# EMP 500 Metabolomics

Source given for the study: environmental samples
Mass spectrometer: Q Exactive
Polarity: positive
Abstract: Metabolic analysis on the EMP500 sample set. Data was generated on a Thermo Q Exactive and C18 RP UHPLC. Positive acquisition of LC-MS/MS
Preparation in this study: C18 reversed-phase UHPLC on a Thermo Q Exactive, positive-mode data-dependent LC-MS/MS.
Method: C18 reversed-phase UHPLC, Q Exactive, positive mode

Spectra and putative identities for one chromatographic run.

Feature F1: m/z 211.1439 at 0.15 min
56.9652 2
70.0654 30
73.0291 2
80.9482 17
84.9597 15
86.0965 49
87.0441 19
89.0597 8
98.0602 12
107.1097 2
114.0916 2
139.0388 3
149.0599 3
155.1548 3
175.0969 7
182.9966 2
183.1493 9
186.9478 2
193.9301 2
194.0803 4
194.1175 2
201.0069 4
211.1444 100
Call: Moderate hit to Cyclo(proline-leucine), CC(C)CC1N=C(O)C2CCCN2C1=O; C11H18N2O2 as [M+H]+. The formula is firmer than the structure.
Peak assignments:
211.1444 C11H19N2O2+ precursor
194.1175 C11H16NO2+ (loss of NH3)
183.1493 C10H19N2O+ (loss of CO)
155.1548 C9H19N2+ (loss of C2O2)
114.0916 C6H12NO+ (loss of C5H7NO)
98.0602 C5H8NO+
86.0965 C5H12N+
70.0654 C4H8N+

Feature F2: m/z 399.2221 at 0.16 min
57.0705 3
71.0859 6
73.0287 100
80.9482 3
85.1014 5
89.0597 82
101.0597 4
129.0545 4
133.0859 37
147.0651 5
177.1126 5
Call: Likely formula C17H34O10 ([M+H]+, ion C17H35O10+).
Peak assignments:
177.1126 C8H17O4+
147.0651 C6H11O4+
133.0859 C6H13O3+
129.0545 C6H9O3+
89.0597 C4H9O2+
85.1014 C6H13+
73.0287 C3H5O2+
71.0859 C5H11+
Chance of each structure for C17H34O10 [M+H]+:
O=COCCOCCOCCOCCOCCOCCOCCOCCO (in silico) (17%)
O=C(O)CCOCCOCCOCCOCCOCCOCCOCCO (15%)
none of these (68%)

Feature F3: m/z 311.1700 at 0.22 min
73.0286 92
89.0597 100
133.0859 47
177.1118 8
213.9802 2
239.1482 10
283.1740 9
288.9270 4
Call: Likely formula C13H26O8 ([M+H]+, ion C13H27O8+).
Peak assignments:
283.1740 C12H27O7+ (loss of CO)
239.1482 C10H23O6+ (loss of C3H4O2)
177.1118 C8H17O4+
133.0859 C6H13O3+
89.0597 C4H9O2+
73.0286 C3H5O2+
Chance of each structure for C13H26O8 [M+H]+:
O=COCCOCCOCCOCCOCCOCCO (58%)
O=C(O)CCOCCOCCOCCOCCOCCO (3%)
none of these (39%)

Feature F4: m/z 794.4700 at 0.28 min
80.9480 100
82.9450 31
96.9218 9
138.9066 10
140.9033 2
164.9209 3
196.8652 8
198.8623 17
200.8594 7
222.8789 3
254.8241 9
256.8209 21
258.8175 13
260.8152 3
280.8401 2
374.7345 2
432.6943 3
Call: No annotation.

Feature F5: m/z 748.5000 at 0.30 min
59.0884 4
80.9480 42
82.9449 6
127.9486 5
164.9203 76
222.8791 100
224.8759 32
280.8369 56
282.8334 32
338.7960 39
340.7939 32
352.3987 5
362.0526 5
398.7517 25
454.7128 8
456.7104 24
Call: No confident match or formula.
